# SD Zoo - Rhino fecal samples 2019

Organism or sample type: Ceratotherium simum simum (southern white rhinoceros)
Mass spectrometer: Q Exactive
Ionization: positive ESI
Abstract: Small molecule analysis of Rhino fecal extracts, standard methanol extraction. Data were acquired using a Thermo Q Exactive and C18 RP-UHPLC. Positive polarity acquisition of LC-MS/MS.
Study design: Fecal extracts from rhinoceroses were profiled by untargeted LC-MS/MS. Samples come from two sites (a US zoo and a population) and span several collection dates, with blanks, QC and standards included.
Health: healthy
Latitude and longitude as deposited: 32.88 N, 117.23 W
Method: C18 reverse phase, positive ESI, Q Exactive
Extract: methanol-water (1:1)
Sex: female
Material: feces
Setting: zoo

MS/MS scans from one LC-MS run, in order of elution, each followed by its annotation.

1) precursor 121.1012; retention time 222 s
mass = 55.0548; i = 7; label = C4H7+ (loss of C5H6) / mass = 67.0547; i = 17; label = C5H7+ (loss of C4H6) / mass = 79.0545; i = 55; label = C6H7+ (loss of C3H6) / mass = 91.0543; i = 8; label = C7H7+ (loss of C2H6) / mass = 93.0700; i = 100; label = C7H9+ (loss of C2H4) / mass = 97.0078; i = 5 / mass = 105.0699; i = 8; label = C8H9+ (loss of CH4) / mass = 121.1013; i = 79; label = C9H13+ precursor.
Result: Composition C9H13+; not identified further. Confidence 1.00.

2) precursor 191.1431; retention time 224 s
mass = 105.0699; i = 20; label = C8H9+ (loss of C5H10O) / mass = 107.0856; i = 37; label = C8H11+ (loss of C5H8O) / mass = 109.1012; i = 41; label = C8H13+ (loss of C5H6O) / mass = 121.1012; i = 31; label = C9H13+ (loss of C4H6O) / mass = 131.0858; i = 28; label = C10H11+ (loss of C3H8O) / mass = 133.1017; i = 27; label = C10H13+ (loss of C3H6O) / mass = 145.1015; i = 20; label = C11H13+ (loss of C2H6O) / mass = 147.1168; i = 20; label = C11H15+ (loss of C2H4O) / mass = 173.1324; i = 38; label = C13H17+ (loss of H2O) / mass = 191.1431; i = 100; label = C13H19O+ precursor.
Result: Composition C13H19O+; not identified further. Confidence 1.00.

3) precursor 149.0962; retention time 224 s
mass = 79.0545; i = 12; label = C6H7+ (loss of C4H6O) / mass = 81.0700; i = 21; label = C6H9+ (loss of C4H4O) / mass = 93.0701; i = 26; label = C7H9+ (loss of C3H4O) / mass = 103.0543; i = 14; label = C8H7+ (loss of C2H6O) / mass = 107.0857; i = 35; label = C8H11+ (loss of C2H2O) / mass = 121.1012; i = 19; label = C9H13+ (loss of CO) / mass = 122.0194; i = 25 / mass = 130.9664; i = 12 / mass = 131.0492; i = 13 / mass = 149.0962; i = 100; label = C10H13O+ precursor.
Result: Composition C10H13O+; not identified further. Confidence 1.00.

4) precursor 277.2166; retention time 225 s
mass = 67.0547; i = 18; label = C5H7+ / mass = 79.0546; i = 24; label = C6H7+ / mass = 81.0701; i = 31; label = C6H9+ / mass = 93.0700; i = 42; label = C7H9+ / mass = 95.0856; i = 28; label = C7H11+ / mass = 107.0856; i = 42; label = C8H11+ / mass = 121.1012; i = 39; label = C9H13+ / mass = 135.1169; i = 55; label = C10H15+ / mass = 149.1328; i = 34; label = C11H17+ / mass = 277.2165; i = 100; label = C18H29O2+ precursor.
Result: Composition C18H29O2+; not identified further. Confidence 1.00.

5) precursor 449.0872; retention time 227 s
mass = 51.9062; i = 4 / mass = 164.0723; i = 6 / mass = 258.1478; i = 6 / mass = 317.0196; i = 6 / mass = 379.6990; i = 6 / mass = 385.0703; i = 14; label = C23H13O6+ (loss of CH2O2 + H2O) / mass = 403.0816; i = 100; label = C23H15O7+ (loss of CH2O2) / mass = 404.0863; i = 12.
Result: C24H17O9+; most likely C24H16O9 as [M+H]+. No structure assigned. Confidence 0.95.
Possible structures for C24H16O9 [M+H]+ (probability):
- CC(C(=O)O)c1c(O)cc2c(c1C(=O)O)C1(OC(=O)c3ccccc31)c1ccc(O)cc1O2 4%
- 11-O-Demethyl-6-deoxypradinone I, Cc1cc2c(c(O)c1C(=O)O)-c1c(cc3c(c1O)C(=O)c1cc(O)cc(O)c1C3=O)CC2O 4%
- CC(C(=O)O)c1ccc2c(c1C(=O)O)C(=O)OC21c2ccc(O)cc2Oc2cc(O)ccc21 4%
- none of these 88%

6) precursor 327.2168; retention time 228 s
mass = 81.0703; i = 16; label = C6H9+ / mass = 93.0700; i = 16; label = C7H9+ / mass = 107.0856; i = 16; label = C8H11+ / mass = 109.0651; i = 20; label = C7H9O+ / mass = 123.0803; i = 30; label = C8H11O+ / mass = 149.0963; i = 18; label = C10H13O+ / mass = 184.1329; i = 20 / mass = 273.1854; i = 24; label = C18H25O2+ (loss of 3 H2O) / mass = 291.1960; i = 100; label = C18H27O3+ (loss of 2 H2O) / mass = 327.2136; i = 16; label = C18H31O5+ precursor.
Result: Composition C18H31O5+; not identified further. Confidence 1.00.

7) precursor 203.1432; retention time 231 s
mass = 105.0698; i = 12; label = C8H9+ (loss of C6H10O) / mass = 117.0704; i = 8; label = C9H9+ (loss of C5H10O) / mass = 119.0855; i = 12; label = C9H11+ (loss of C5H8O) / mass = 147.1172; i = 7; label = C11H15+ (loss of C3H4O) / mass = 159.1171; i = 8; label = C12H15+ (loss of C2H4O) / mass = 161.0612; i = 8 / mass = 175.1481; i = 14; label = C13H19+ (loss of CO) / mass = 183.0853; i = 8 / mass = 185.1326; i = 31; label = C14H17+ (loss of H2O) / mass = 203.1434; i = 100; label = C14H19O+ precursor.
Result: Composition C14H19O+; not identified further. Confidence 1.00.

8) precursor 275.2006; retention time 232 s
mass = 81.0701; i = 11; label = C6H9+ / mass = 91.0542; i = 17; label = C7H7+ / mass = 93.0701; i = 11; label = C7H9+ / mass = 105.0699; i = 28; label = C8H9+ / mass = 119.0856; i = 19; label = C9H11+ / mass = 133.1013; i = 25; label = C10H13+ / mass = 147.1171; i = 27; label = C11H15+ / mass = 159.1165; i = 14; label = C12H15+ / mass = 257.1898; i = 10; label = C18H25O+ (loss of H2O) / mass = 275.2009; i = 100; label = C18H27O2+ precursor.
Result: Composition C18H27O2+; not identified further. Confidence 1.00.

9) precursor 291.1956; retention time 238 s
mass = 69.0700; i = 15; label = C5H9+ / mass = 81.0703; i = 22; label = C6H9+ / mass = 95.0855; i = 15; label = C7H11+ / mass = 105.0700; i = 15; label = C8H9+ / mass = 107.0855; i = 16; label = C8H11+ / mass = 109.0649; i = 18; label = C7H9O+ / mass = 135.0806; i = 23; label = C9H11O+ / mass = 149.0964; i = 27; label = C10H13O+ / mass = 273.1851; i = 42; label = C18H25O2+ (loss of H2O) / mass = 291.1950; i = 100; label = C18H27O3+ precursor.
Result: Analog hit: FA 18:2;O3 | [M+H-2H2O]+ | delta -2.0157 | -H2. 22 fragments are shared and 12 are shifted. That gives C18H27O3+. The formula is firmer than the structure.

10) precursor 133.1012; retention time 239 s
mass = 56.9393; i = 5 / mass = 72.9375; i = 10 / mass = 79.0544; i = 10; label = C6H7+ (loss of C4H6) / mass = 89.0022; i = 9 / mass = 91.0543; i = 30; label = C7H7+ (loss of C3H6) / mass = 105.0700; i = 86; label = C8H9+ (loss of C2H4) / mass = 133.1013; i = 100; label = C10H13+ precursor.
Result: Composition C10H13+; not identified further. Confidence 1.00.

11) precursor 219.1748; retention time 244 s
mass = 79.0545; i = 6; label = C6H7+ / mass = 82.1042; i = 4 / mass = 121.1010; i = 6; label = C9H13+ (loss of C6H10O) / mass = 136.9784; i = 5 / mass = 159.1169; i = 9; label = C12H15+ (loss of C3H8O) / mass = 172.9524; i = 13 / mass = 201.1632; i = 7; label = C15H21+ (loss of H2O) / mass = 203.1429; i = 20; label = C14H19O+ (loss of CH4) / mass = 219.1746; i = 100; label = C15H23O+ precursor.
Result: Composition C15H23O+; not identified further. Confidence 0.95.
Possible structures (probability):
- Sirenin, CC(=CCCC1(C)C2C=C(CO)CCC21)CO as [M+H-H2O]+ 9%
- C=C1CC(O)(C(=C)C)CCC2=C(C)CCC12 as [M+H]+ 4%
- 2,2,4,8-tetramethylspiro[5.5]undeca-4,8-dien-10-one, CC1=CC2(CC(=O)C=C(C)C2)CC(C)(C)C1 as [M+H]+ 3%
- none of these 84%

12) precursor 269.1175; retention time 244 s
mass = 107.0492; i = 7; label = C7H7O+ / mass = 121.0649; i = 10; label = C8H9O+ / mass = 133.0648; i = 6; label = C9H9O+ / mass = 175.0755; i = 100; label = C11H11O2+ (loss of C6H6O) / mass = 176.0783; i = 5 / mass = 251.1069; i = 46; label = C17H15O2+ (loss of H2O) / mass = 252.1101; i = 6 / mass = 269.1170; i = 67; label = C17H17O3+ precursor.
Result: Composition C17H17O3+; not identified further. Confidence 1.00.
